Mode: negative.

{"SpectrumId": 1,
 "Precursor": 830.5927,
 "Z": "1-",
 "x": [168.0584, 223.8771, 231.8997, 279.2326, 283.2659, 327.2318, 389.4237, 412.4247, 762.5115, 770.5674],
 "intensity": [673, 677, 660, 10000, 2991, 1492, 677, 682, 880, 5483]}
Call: C45H85NO10P-; most likely C44H84NO8P as [M+HCOO]-. No structure assigned. Estimated probability 0.96. Retention 14.1 min. Energy setting: 25.
Annotated peaks: 327.2318 C22H31O2-; 279.2326 C18H31O2-

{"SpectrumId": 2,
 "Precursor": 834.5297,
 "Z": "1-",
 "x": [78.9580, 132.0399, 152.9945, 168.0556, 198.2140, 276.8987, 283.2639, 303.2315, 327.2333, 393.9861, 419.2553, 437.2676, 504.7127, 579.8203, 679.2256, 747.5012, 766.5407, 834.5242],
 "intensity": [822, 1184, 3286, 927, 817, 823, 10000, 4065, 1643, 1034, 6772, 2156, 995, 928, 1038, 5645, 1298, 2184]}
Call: C46H77NO10P-; most likely C46H78NO10P as [M-H]-. No structure assigned. Estimated probability 0.96. Retention 14.1 min. Energy setting: 25.
Annotated peaks: 834.5242 C46H77NO10P- (precursor); 437.2676 C21H42O7P-; 419.2553 C21H40O6P-; 327.2333 C22H31O2-; 283.2639 C18H35O2-; 78.9580 O3P-

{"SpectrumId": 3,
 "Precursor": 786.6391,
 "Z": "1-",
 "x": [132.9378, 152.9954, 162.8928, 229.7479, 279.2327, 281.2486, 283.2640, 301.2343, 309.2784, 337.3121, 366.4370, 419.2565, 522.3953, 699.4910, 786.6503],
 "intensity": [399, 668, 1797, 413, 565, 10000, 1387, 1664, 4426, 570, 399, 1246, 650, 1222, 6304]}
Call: C45H89NO7P-; most likely C45H90NO7P as [M-H]-. No structure assigned. Estimated probability 0.98. Retention 14.0 min. Energy setting: 25.
Annotated peaks: 419.2565 C21H40O6P-; 283.2640 C18H35O2-; 281.2486 C18H33O2-; 279.2327 C18H31O2-; 152.9954 C3H6O5P-

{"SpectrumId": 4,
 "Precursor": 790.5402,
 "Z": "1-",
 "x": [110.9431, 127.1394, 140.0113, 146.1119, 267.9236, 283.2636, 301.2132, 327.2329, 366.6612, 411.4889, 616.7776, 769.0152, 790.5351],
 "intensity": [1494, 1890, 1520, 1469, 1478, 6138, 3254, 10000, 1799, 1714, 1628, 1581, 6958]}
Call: [M-H]- of PE 18:0_22:6, C45H78NO8P (rule-based lipid annotation). Double-bond positions are not determined. Retention 14.1 min. Energy setting: 25.
Annotated peaks: 790.5351 C45H77NO8P- (precursor); 327.2329 C22H31O2-; 283.2636 C18H35O2-; 140.0113 C2H7NO4P-

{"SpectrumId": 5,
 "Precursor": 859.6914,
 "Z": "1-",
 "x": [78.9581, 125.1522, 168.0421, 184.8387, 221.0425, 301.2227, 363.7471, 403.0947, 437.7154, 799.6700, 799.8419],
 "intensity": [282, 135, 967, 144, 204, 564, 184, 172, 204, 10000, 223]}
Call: Fragments are those of a sphingomyelin. Mass fits SM 42:1;O2, C47H95N2O6P, as [M+HCOO]-. Retention 14.1 min. Energy setting: 25.
Annotated peaks: 799.6700 C46H92N2O6P- (C2H4O2 lost); 168.0421 C4H11NO4P-

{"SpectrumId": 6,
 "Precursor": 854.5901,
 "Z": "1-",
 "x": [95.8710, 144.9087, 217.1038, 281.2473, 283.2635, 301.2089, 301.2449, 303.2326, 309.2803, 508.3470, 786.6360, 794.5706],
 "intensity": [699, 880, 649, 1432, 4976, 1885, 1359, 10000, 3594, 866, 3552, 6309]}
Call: phosphatidylcholine; PC 18:0_20:4; C46H84NO8P; [M+HCOO]-. Retention 14.0 min. Energy setting: 25.
Annotated peaks: 794.5706 C45H81NO8P- (C2H4O2 lost); 309.2803 C20H37O2-; 303.2326 C20H31O2-; 283.2635 C18H35O2-

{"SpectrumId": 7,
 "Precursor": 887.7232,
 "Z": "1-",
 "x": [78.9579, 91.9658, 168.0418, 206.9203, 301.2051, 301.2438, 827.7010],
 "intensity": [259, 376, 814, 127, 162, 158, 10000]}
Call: [M+HCOO]- of SM 44:1;O2, C49H99N2O6P (rule-based lipid annotation). Only the total of carbons and double bonds is known. Retention 14.1 min. Energy setting: 25.
Annotated peaks: 827.7010 C48H96N2O6P- (C2H4O2 lost)

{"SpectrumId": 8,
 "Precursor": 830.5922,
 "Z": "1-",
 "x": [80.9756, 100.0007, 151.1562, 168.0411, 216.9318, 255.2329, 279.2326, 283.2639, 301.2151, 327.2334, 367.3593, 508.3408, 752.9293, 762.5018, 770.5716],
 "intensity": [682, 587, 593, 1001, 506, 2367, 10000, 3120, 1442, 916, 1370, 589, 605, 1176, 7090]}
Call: Lipid: PC 18:0_18:2 (C44H84NO8P, [M+HCOO]-). Retention 14.0 min. Energy setting: 25.
Annotated peaks: 770.5716 C43H81NO8P- (C2H4O2 lost); 508.3408 C25H51NO7P-; 327.2334 C22H31O2-; 283.2639 C18H35O2-; 279.2326 C18H31O2-; 255.2329 C16H31O2-; 80.9756 H2O3P-

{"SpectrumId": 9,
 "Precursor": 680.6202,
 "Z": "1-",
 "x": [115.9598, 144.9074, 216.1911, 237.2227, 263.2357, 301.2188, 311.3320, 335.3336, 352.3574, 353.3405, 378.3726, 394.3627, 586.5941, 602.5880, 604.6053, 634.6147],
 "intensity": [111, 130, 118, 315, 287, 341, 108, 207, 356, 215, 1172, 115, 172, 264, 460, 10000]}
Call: Ion formula C42H82NO5-; adduct and structure open. Estimated probability 1.00. Retention 14.1 min. Energy setting: 25.
Annotated peaks: 634.6147 C41H80NO3- (CH2O2 lost)

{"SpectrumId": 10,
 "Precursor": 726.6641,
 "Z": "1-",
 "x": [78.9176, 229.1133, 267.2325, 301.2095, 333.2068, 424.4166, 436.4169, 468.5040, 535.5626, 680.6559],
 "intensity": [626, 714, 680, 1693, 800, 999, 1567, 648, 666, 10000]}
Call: Ion formula C44H88NO6-; adduct and structure open. Estimated probability 1.00. Retention 14.1 min. Energy setting: 25.
Annotated peaks: 680.6559 C43H86NO4- (CH2O2 lost); 436.4169 C28H54NO2-; 424.4166 C27H54NO2-; 267.2325 C17H31O2-

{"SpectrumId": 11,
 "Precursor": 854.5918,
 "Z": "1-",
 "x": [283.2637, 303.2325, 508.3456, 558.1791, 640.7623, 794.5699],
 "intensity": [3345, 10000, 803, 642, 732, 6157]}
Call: [M+HCOO]- of PC 18:0_20:4, C46H84NO8P (rule-based lipid annotation). Retention 14.1 min. Energy setting: 25.
Annotated peaks: 794.5699 C45H81NO8P- (C2H4O2 lost); 303.2325 C20H31O2-; 283.2637 C18H35O2-

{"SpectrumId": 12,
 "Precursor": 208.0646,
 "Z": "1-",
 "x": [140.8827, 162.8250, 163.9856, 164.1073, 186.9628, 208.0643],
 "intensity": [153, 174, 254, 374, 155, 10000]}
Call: No annotation. Retention 14.1 min. Energy setting: 25.

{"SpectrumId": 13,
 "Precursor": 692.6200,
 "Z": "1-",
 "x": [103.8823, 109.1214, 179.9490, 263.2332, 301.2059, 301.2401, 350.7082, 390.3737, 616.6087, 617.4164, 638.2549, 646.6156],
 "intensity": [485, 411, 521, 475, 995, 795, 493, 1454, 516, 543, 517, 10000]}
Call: Ion formula C43H82NO5-; adduct and structure open. Estimated probability 1.00. Retention 14.0 min. Energy setting: 25.
Annotated peaks: 646.6156 C42H80NO3- (CH2O2 lost); 390.3737 C26H48NO-

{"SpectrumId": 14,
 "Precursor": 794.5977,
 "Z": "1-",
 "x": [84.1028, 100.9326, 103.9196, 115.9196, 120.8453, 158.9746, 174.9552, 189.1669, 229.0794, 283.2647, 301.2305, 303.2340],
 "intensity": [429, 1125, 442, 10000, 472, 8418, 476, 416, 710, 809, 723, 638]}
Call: Unknown. Retention 14.1 min. Energy setting: 25.

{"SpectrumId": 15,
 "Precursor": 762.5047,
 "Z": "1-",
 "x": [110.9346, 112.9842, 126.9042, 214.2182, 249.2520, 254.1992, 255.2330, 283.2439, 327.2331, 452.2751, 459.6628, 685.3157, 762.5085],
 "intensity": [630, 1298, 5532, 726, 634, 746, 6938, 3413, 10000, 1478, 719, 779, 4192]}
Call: Lipid PE 38:6 (C43H74NO8P, [M-H]-); chains and positions are not fixed. Estimated probability 0.98. Retention 14.0 min. Energy setting: 25.
Annotated peaks: 762.5085 C43H73NO8P- (precursor); 327.2331 C22H31O2-; 255.2330 C16H31O2-; 214.2182 C13H28NO-

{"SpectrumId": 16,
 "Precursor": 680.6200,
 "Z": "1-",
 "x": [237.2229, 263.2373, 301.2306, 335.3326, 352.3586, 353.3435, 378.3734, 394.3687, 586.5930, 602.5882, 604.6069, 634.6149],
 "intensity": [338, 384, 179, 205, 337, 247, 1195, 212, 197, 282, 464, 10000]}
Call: Ion formula C42H82NO5-; adduct and structure open. Estimated probability 1.00. Retention 14.0 min. Energy setting: 25.
Annotated peaks: 634.6149 C41H80NO3- (CH2O2 lost); 378.3734 C25H48NO-

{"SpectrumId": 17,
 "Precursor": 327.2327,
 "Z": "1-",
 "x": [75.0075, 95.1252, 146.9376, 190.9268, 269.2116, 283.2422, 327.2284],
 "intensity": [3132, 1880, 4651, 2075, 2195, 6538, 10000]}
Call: No confident match or formula. Retention 14.1 min. Energy setting: 25.

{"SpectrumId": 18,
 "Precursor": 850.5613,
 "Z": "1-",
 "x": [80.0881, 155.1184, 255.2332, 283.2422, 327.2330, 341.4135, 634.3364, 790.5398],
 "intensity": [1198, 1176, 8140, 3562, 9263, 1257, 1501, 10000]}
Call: Head-group and chain ions give phosphatidylcholine: PC 16:0_22:6, C46H80NO8P, [M+HCOO]-. Retention 14.1 min. Energy setting: 25.
Annotated peaks: 790.5398 C45H77NO8P- (C2H4O2 lost); 327.2330 C22H31O2-; 283.2422 C21H31-; 255.2332 C16H31O2-

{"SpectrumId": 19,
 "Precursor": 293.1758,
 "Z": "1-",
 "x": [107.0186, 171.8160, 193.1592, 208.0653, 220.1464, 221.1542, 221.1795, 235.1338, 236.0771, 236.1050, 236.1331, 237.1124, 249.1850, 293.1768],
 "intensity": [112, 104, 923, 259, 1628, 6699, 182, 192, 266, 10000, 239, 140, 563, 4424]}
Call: Ion formula C17H25O4-; adduct and structure open. Estimated probability 1.00. Retention 14.1 min. Energy setting: 25.
Annotated peaks: 293.1768 C17H25O4- (precursor); 249.1850 C16H25O2- (CO2 lost); 236.1050 C13H16O4-•; 221.1542 C14H21O2- (C3H4O2 lost); 220.1464 C14H20O2-•; 193.1592 C13H21O-

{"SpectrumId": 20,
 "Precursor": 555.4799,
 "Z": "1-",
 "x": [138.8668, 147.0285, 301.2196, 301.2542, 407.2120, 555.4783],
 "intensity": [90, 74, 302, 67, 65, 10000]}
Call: Not annotated. Retention 14.0 min. Energy setting: 25.

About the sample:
Source: Mus musculus
MS platform: Thermo Q Exactive Plus Orbitrap
Study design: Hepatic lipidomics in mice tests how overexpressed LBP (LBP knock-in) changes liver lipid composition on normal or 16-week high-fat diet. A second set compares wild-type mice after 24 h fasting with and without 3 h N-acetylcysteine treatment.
Treatment: 24 h fasting then N-acetylcysteine
Method: negative mode, reversed phase C18
Material: liver
Time: 3 h NAC
Genotype: wild type
Project: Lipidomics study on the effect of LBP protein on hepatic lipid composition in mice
